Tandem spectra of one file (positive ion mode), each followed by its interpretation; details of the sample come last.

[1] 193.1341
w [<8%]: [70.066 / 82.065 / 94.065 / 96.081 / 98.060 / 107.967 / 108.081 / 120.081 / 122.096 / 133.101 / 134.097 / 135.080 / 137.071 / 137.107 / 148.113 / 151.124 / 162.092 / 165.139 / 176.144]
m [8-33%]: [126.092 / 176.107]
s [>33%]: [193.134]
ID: Tentative composition C11H17N2O+. Estimated probability 0.88. Retention time: 194 s.
Peak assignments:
193.134: C11H17N2O+ precursor
176.107: C11H14NO+ loss of NH3
165.139: C10H17N2+ loss of CO
162.092: C10H12NO+ loss of CH5N
151.124: C9H15N2+ loss of C2H2O
148.113: C10H14N+ loss of CH3NO
137.107: C8H13N2+ loss of C3H4O
137.071: C7H9N2O+ loss of C4H8
135.080: C9H11O+ loss of C2H6N2
134.097: C9H12N+ loss of C2H5NO
133.101: C10H13+ loss of CH4N2O
126.092: C7H12NO+ loss of C4H5N
122.096: C8H12N+ loss of C3H5NO
120.081: C8H10N+ loss of C3H7NO
108.081: C7H10N+ loss of C4H7NO
98.060: C5H8NO+ loss of C6H9N
96.081: C6H10N+ loss of C5H7NO
94.065: C6H8N+ loss of C5H9NO
82.065: C5H8N+
70.066: C4H8N+

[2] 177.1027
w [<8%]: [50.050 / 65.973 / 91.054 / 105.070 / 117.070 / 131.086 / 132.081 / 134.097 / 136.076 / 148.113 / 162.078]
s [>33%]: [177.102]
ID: Composition C10H13N2O+; not identified further. Estimated probability 0.99. Retention time: 196 s.
Peak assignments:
177.102: C10H13N2O+ precursor
136.076: C8H10NO+ loss of C2H3N
134.097: C9H12N+ loss of HNCO
132.081: C9H10N+ loss of CH3NO
117.070: C9H9+ loss of CH4N2O
105.070: C8H9+ loss of C2H4N2O
91.054: C7H7+ loss of C3H6N2O

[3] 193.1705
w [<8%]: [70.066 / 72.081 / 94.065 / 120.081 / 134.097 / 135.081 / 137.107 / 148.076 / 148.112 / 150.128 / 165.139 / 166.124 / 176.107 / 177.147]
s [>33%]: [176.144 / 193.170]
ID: Likely formula C12H20N2 ([M+H]+, ion C12H21N2+). Estimated probability 0.86. Retention time: 182 s.
Peak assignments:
193.170: C12H21N2+ precursor
176.144: C12H18N+ loss of NH3
165.139: C10H17N2+ loss of C2H4
150.128: C10H16N+ loss of C2H5N
148.112: C10H14N+ loss of C2H7N
137.107: C8H13N2+ loss of C4H8
134.097: C9H12N+ loss of C3H9N
120.081: C8H10N+ loss of C4H11N
94.065: C6H8N+ loss of C6H13N
72.081: C4H10N+
70.066: C4H8N+

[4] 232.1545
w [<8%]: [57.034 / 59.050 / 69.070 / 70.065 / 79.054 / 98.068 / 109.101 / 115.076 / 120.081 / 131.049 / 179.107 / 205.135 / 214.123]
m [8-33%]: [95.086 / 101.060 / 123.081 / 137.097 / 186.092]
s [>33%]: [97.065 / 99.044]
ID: Likely formula C11H18O4 ([M+NH4]+, ion C11H22NO4+). Estimated probability 0.92. Retention time: 185 s.
Peak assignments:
179.107: C11H15O2+ loss of 2 H2O + NH3
137.097: C9H13O+ loss of C2H9NO3
123.081: C8H11O+
115.076: C6H11O2+
109.101: C8H13+
101.060: C5H9O2+
99.044: C5H7O2+
97.065: C6H9O+
95.086: C7H11+
79.054: C6H7+
69.070: C5H9+
59.050: C3H7O+
57.034: C3H5O+

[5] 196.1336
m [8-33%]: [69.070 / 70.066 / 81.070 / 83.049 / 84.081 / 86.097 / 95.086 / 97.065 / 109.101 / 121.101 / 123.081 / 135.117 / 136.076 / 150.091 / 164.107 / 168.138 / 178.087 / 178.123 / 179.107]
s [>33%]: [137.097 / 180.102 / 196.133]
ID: Composition C11H18NO2+; not identified further. Estimated probability 0.98. Retention time: 190 s.
Peak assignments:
196.133: C11H18NO2+ precursor
180.102: C10H14NO2+ loss of CH4
179.107: C11H15O2+ loss of NH3
178.123: C11H16NO+ loss of H2O
168.138: C10H18NO+ loss of CO
164.107: C10H14NO+ loss of CH4O
150.091: C9H12NO+ loss of C2H6O
137.097: C9H13O+ loss of C2H5NO
136.076: C8H10NO+ loss of C3H8O
135.117: C10H15+ loss of CH3NO2
123.081: C8H11O+ loss of C3H7NO
121.101: C9H13+ loss of C2H5NO2
109.101: C8H13+ loss of C3H5NO2
97.065: C6H9O+ loss of C5H9NO
95.086: C7H11+
86.097: C5H12N+
84.081: C5H10N+
83.049: C5H7O+
81.070: C6H9+
70.066: C4H8N+
69.070: C5H9+

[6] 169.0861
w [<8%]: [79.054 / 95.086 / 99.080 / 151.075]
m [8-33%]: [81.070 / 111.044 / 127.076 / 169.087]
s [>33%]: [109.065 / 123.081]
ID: Composition C9H13O3+; not identified further. Estimated probability 1.00. Retention time: 187 s.
Peak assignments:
169.087: C9H13O3+ precursor
151.075: C9H11O2+ loss of H2O
127.076: C7H11O2+ loss of C2H2O
123.081: C8H11O+ loss of CH2O2
111.044: C6H7O2+ loss of C3H6O
109.065: C7H9O+ loss of C2H4O2
99.080: C6H11O+ loss of C3H2O2
95.086: C7H11+ loss of C2H2O3
81.070: C6H9+ loss of C3H4O3
79.054: C6H7+ loss of C3H6O3

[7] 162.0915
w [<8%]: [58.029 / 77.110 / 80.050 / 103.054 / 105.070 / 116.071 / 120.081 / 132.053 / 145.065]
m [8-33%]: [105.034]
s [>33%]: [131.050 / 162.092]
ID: Composition C10H12NO+; not identified further. Estimated probability 1.00. Retention time: 183 s.
Peak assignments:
162.092: C10H12NO+ precursor
145.065: C10H9O+ loss of NH3
131.050: C9H7O+ loss of CH5N
120.081: C8H10N+ loss of C2H2O
105.070: C8H9+ loss of C2H3NO
105.034: C7H5O+ loss of C3H7N
103.054: C8H7+ loss of C2H5NO
80.050: C5H6N+ loss of C5H6O
58.029: C2H4NO+

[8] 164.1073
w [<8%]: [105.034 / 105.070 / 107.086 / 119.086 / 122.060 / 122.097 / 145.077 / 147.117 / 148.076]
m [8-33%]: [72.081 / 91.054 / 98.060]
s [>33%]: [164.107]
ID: Composition C10H14NO+; not identified further. Estimated probability 0.99. Retention time: 181 s.
Peak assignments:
164.107: C10H14NO+ precursor
148.076: C9H10NO+ loss of CH4
122.097: C8H12N+ loss of C2H2O
122.060: C7H8NO+ loss of C3H6
119.086: C9H11+ loss of CH3NO
107.086: C8H11+ loss of C2H3NO
105.070: C8H9+ loss of C2H5NO
105.034: C7H5O+ loss of C3H9N
98.060: C5H8NO+ loss of C5H6
91.054: C7H7+ loss of C3H7NO
72.081: C4H10N+ loss of C6H4O

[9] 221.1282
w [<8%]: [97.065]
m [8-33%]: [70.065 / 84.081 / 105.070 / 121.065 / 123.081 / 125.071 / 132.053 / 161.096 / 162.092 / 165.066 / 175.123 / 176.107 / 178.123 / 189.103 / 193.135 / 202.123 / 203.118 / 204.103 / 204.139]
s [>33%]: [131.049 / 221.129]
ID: Tentative composition C12H17N2O2+. Estimated probability 0.63. Retention time: 193 s.
Peak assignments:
221.129: C12H17N2O2+ precursor
204.103: C12H14NO2+ loss of NH3
203.118: C12H15N2O+ loss of H2O
193.135: C11H17N2O+ loss of CO
189.103: C11H13N2O+ loss of CH4O
178.123: C11H16NO+ loss of HNCO
176.107: C11H14NO+ loss of CH3NO
175.123: C11H15N2+ loss of CH2O2
165.066: C8H9N2O2+ loss of C4H8
162.092: C10H12NO+ loss of C2H5NO
161.096: C11H13O+ loss of CH4N2O
131.049: C9H7O+ loss of C3H10N2O
125.071: C6H9N2O+ loss of C6H8O
123.081: C8H11O+ loss of C4H6N2O
121.065: C8H9O+
105.070: C8H9+
97.065: C6H9O+
84.081: C5H10N+
70.065: C4H8N+

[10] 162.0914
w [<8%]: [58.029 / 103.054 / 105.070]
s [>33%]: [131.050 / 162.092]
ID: Composition C10H12NO+; not identified further. Estimated probability 1.00. Retention time: 183 s.
Peak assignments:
162.092: C10H12NO+ precursor
131.050: C9H7O+ loss of CH5N
105.070: C8H9+ loss of C2H3NO
103.054: C8H7+ loss of C2H5NO
58.029: C2H4NO+

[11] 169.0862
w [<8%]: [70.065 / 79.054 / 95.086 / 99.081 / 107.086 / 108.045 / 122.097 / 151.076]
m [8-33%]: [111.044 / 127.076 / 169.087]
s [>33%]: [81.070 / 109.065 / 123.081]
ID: Composition C9H13O3+; not identified further. Estimated probability 1.00. Retention time: 182 s.
Peak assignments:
169.087: C9H13O3+ precursor
151.076: C9H11O2+ loss of H2O
127.076: C7H11O2+ loss of C2H2O
123.081: C8H11O+ loss of CH2O2
111.044: C6H7O2+ loss of C3H6O
109.065: C7H9O+ loss of C2H4O2
107.086: C8H11+ loss of CH2O3
99.081: C6H11O+ loss of C3H2O2
95.086: C7H11+ loss of C2H2O3
81.070: C6H9+ loss of C3H4O3
79.054: C6H7+ loss of C3H6O3

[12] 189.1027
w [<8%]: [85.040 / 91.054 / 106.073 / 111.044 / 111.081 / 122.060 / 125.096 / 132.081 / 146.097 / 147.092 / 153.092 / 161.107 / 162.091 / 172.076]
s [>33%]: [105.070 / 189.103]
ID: Composition C11H13N2O+; not identified further. Estimated probability 0.96. Retention time: 187 s.
Peak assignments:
189.103: C11H13N2O+ precursor
172.076: C11H10NO+ loss of NH3
162.091: C10H12NO+ loss of HCN
161.107: C10H13N2+ loss of CO
147.092: C9H11N2+ loss of C2H2O
146.097: C10H12N+ loss of HNCO
132.081: C9H10N+ loss of C2H3NO
122.060: C7H8NO+ loss of C4H5N
111.081: C7H11O+ loss of C4H2N2
105.070: C8H9+ loss of C3H4N2O
91.054: C7H7+ loss of C4H6N2O
85.040: C3H5N2O+

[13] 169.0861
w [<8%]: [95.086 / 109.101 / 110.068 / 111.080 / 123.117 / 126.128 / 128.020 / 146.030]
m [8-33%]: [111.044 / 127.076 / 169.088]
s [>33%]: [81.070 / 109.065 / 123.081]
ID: Composition C9H13O3+; not identified further. Estimated probability 1.00. Retention time: 192 s.
Peak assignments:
169.088: C9H13O3+ precursor
127.076: C7H11O2+ loss of C2H2O
123.081: C8H11O+ loss of CH2O2
111.080: C7H11O+ loss of C2H2O2
111.044: C6H7O2+ loss of C3H6O
109.065: C7H9O+ loss of C2H4O2
95.086: C7H11+ loss of C2H2O3
81.070: C6H9+ loss of C3H4O3

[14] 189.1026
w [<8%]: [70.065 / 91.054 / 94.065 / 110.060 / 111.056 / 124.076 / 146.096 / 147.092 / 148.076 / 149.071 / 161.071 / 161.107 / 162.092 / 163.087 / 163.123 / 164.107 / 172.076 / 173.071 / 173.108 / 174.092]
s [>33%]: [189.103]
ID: Composition C11H13N2O+; not identified further. Estimated probability 0.96. Retention time: 190 s.
Peak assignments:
189.103: C11H13N2O+ precursor
173.071: C10H9N2O+ loss of CH4
172.076: C11H10NO+ loss of NH3
163.087: C9H11N2O+ loss of C2H2
162.092: C10H12NO+ loss of HCN
161.107: C10H13N2+ loss of CO
161.071: C9H9N2O+ loss of C2H4
149.071: C8H9N2O+ loss of C3H4
148.076: C9H10NO+ loss of C2H3N
147.092: C9H11N2+ loss of C2H2O
146.096: C10H12N+ loss of HNCO
124.076: C7H10NO+ loss of C4H3N
111.056: C5H7N2O+ loss of C6H6
110.060: C6H8NO+ loss of C5H5N
94.065: C6H8N+ loss of C5H5NO
91.054: C7H7+ loss of C4H6N2O
70.065: C4H8N+

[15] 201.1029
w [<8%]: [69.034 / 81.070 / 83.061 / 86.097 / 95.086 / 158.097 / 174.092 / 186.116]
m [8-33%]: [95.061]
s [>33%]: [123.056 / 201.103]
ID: Composition C12H13N2O+; not identified further. Estimated probability 0.96. Retention time: 189 s.
Peak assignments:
201.103: C12H13N2O+ precursor
174.092: C11H12NO+ loss of HCN
158.097: C11H12N+ loss of HNCO
123.056: C6H7N2O+ loss of C6H6
95.061: C5H7N2+
83.061: C4H7N2+
81.070: C6H9+
69.034: C4H5O+

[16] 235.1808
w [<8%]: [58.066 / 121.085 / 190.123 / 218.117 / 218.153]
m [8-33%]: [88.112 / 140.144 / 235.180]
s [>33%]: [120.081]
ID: Composition C14H23N2O+; not identified further. Likely class: Carboxylic acids and derivatives. Estimated probability 1.00. Retention time: 188 s.
Peak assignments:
235.180: C14H23N2O+ precursor
190.123: C12H16NO+ loss of C2H7N
140.144: C9H18N+ loss of C5H5NO
120.081: C8H10N+
88.112: C5H14N+
58.066: C3H8N+

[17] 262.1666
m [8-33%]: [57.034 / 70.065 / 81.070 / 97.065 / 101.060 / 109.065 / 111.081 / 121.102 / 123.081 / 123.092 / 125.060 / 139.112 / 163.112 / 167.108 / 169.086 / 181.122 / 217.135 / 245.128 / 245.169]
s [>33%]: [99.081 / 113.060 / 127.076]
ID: Likely formula C12H20O5 ([M+NH4]+, ion C12H24NO5+). Estimated probability 0.94. Retention time: 180 s.
Peak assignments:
181.122: C11H17O2+ loss of CH7NO3
169.086: C9H13O3+ loss of C3H11NO2
167.108: C10H15O2+ loss of C2H9NO3
163.112: C11H15O+ loss of CH9NO4
139.112: C9H15O+
127.076: C7H11O2+
125.060: C7H9O2+
123.081: C8H11O+
121.102: C9H13+
113.060: C6H9O2+
111.081: C7H11O+
109.065: C7H9O+
101.060: C5H9O2+
99.081: C6H11O+
97.065: C6H9O+
81.070: C6H9+
57.034: C3H5O+

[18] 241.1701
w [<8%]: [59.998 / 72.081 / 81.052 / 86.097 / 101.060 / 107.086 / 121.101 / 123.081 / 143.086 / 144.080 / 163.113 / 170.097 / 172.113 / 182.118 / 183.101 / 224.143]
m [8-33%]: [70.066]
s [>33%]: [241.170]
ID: Likely formula C16H20N2 ([M+H]+, ion C16H21N2+). Estimated probability 0.84. Retention time: 187 s.
Peak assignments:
241.170: C16H21N2+ precursor
224.143: C16H18N+ loss of NH3
172.113: C12H14N+ loss of C4H7N
170.097: C12H12N+ loss of C4H9N
144.080: C10H10N+ loss of C6H11N
143.086: C11H11+ loss of C5H10N2
121.101: C9H13+
107.086: C8H11+
86.097: C5H12N+
72.081: C4H10N+
70.066: C4H8N+

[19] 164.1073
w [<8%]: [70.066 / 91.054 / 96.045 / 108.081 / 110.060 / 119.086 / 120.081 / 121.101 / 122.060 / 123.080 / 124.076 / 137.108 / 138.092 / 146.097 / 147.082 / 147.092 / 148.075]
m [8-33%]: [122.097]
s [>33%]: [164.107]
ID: Composition C10H14NO+; not identified further. Estimated probability 1.00. Retention time: 189 s.
Peak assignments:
164.107: C10H14NO+ precursor
147.082: C10H11O+ loss of NH3
146.097: C10H12N+ loss of H2O
138.092: C8H12NO+ loss of C2H2
124.076: C7H10NO+ loss of C3H4
123.080: C8H11O+ loss of C2H3N
122.097: C8H12N+ loss of C2H2O
122.060: C7H8NO+ loss of C3H6
121.101: C9H13+ loss of HNCO
120.081: C8H10N+ loss of C2H4O
119.086: C9H11+ loss of CH3NO
110.060: C6H8NO+ loss of C4H6
108.081: C7H10N+ loss of C3H4O
96.045: C5H6NO+ loss of C5H8
91.054: C7H7+ loss of C3H7NO
70.066: C4H8N+ loss of C6H6O

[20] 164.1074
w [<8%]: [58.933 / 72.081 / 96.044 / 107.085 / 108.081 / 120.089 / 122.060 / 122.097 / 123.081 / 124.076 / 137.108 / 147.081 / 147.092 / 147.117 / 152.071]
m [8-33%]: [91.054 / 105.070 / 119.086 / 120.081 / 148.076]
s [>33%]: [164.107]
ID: Composition C10H14NO+; not identified further. Estimated probability 1.00. Retention time: 180 s.
Peak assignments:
164.107: C10H14NO+ precursor
148.076: C9H10NO+ loss of CH4
147.081: C10H11O+ loss of NH3
124.076: C7H10NO+ loss of C3H4
123.081: C8H11O+ loss of C2H3N
122.097: C8H12N+ loss of C2H2O
122.060: C7H8NO+ loss of C3H6
120.081: C8H10N+ loss of C2H4O
119.086: C9H11+ loss of CH3NO
108.081: C7H10N+ loss of C3H4O
107.085: C8H11+ loss of C2H3NO
105.070: C8H9+ loss of C2H5NO
96.044: C5H6NO+ loss of C5H8
91.054: C7H7+ loss of C3H7NO
72.081: C4H10N+ loss of C6H4O

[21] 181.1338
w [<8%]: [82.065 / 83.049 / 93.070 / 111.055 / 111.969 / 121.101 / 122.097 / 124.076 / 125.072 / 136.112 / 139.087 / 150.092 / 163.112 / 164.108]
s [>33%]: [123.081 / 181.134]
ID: Composition C10H17N2O+; not identified further. Estimated probability 1.00. Retention time: 190 s.
Peak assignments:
181.134: C10H17N2O+ precursor
164.108: C10H14NO+ loss of NH3
150.092: C9H12NO+ loss of CH5N
139.087: C7H11N2O+ loss of C3H6
136.112: C9H14N+ loss of CH3NO
125.072: C6H9N2O+ loss of C4H8
124.076: C7H10NO+ loss of C3H7N
123.081: C8H11O+ loss of C2H6N2
122.097: C8H12N+ loss of C2H5NO
121.101: C9H13+ loss of CH4N2O
111.055: C5H7N2O+ loss of C5H10
93.070: C7H9+ loss of C3H8N2O
83.049: C5H7O+ loss of C5H10N2
82.065: C5H8N+ loss of C5H9NO

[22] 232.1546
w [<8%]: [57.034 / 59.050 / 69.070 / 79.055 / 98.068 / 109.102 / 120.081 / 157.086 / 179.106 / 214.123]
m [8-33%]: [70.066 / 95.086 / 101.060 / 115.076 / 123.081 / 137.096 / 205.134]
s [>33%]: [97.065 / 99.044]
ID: Likely formula C11H18O4 ([M+NH4]+, ion C11H22NO4+). Estimated probability 0.95. Retention time: 191 s.
Peak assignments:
179.106: C11H15O2+ loss of 2 H2O + NH3
157.086: C8H13O3+ loss of C3H9NO
137.096: C9H13O+ loss of C2H9NO3
123.081: C8H11O+
115.076: C6H11O2+
109.102: C8H13+
101.060: C5H9O2+
99.044: C5H7O2+
97.065: C6H9O+
95.086: C7H11+
79.055: C6H7+
69.070: C5H9+
59.050: C3H7O+
57.034: C3H5O+

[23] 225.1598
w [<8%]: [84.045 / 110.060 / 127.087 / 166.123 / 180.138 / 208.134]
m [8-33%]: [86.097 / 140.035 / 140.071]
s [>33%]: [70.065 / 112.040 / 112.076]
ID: Composition C12H21N2O2+; not identified further. Estimated probability 0.99. Retention time: 188 s.
Peak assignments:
208.134: C12H18NO2+ loss of NH3
180.138: C11H18NO+ loss of CH3NO
166.123: C10H16NO+ loss of C2H5NO
140.071: C7H10NO2+ loss of C5H11N
127.087: C6H11N2O+ loss of C6H10O
112.076: C6H10NO+
112.040: C5H6NO2+
110.060: C6H8NO+
86.097: C5H12N+
84.045: C4H6NO+
70.065: C4H8N+

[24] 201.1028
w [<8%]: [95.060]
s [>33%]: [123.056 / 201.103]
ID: Likely formula C12H12N2O ([M+H]+, ion C12H13N2O+). Estimated probability 0.97. Retention time: 184 s.
Chance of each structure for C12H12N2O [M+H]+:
3-benzyl-5-methyl-1H-pyrazin-2-one, Cc1c[nH]c(=O)c(Cc2ccccc2)n1 0.19
Cc1cnc(Cc2ccccc2)c(=O)[nH]1 (in silico) 0.04
not listed 0.77
Peak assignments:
201.103: C12H13N2O+ precursor
123.056: C6H7N2O+ loss of C6H6
95.060: C5H7N2+

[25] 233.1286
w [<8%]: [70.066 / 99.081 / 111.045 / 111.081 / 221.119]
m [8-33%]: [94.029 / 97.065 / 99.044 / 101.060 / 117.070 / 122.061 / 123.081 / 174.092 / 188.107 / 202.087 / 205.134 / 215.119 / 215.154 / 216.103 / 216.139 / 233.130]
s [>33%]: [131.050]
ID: Composition C13H17N2O2+; not identified further. Estimated probability 0.99. Retention time: 182 s.
Peak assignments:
233.130: C13H17N2O2+ precursor
216.103: C13H14NO2+ loss of NH3
215.119: C13H15N2O+ loss of H2O
205.134: C12H17N2O+ loss of CO
202.087: C12H12NO2+ loss of CH5N
188.107: C12H14NO+ loss of CH3NO
174.092: C11H12NO+ loss of C2H5NO
131.050: C9H7O+
123.081: C8H11O+
122.061: C7H8NO+
117.070: C9H9+
111.081: C7H11O+
111.045: C6H7O2+
101.060: C5H9O2+
99.081: C6H11O+
99.044: C5H7O2+
97.065: C6H9O+
94.029: C5H4NO+
70.066: C4H8N+

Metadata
Species: Homo sapiens
Instrument: Q Exactive
Material: tooth crown (enamel and dentin)
Treatment: hydrogen peroxide bleaching
Method: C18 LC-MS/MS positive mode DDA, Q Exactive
Project: phase 3 300 human teeth samples
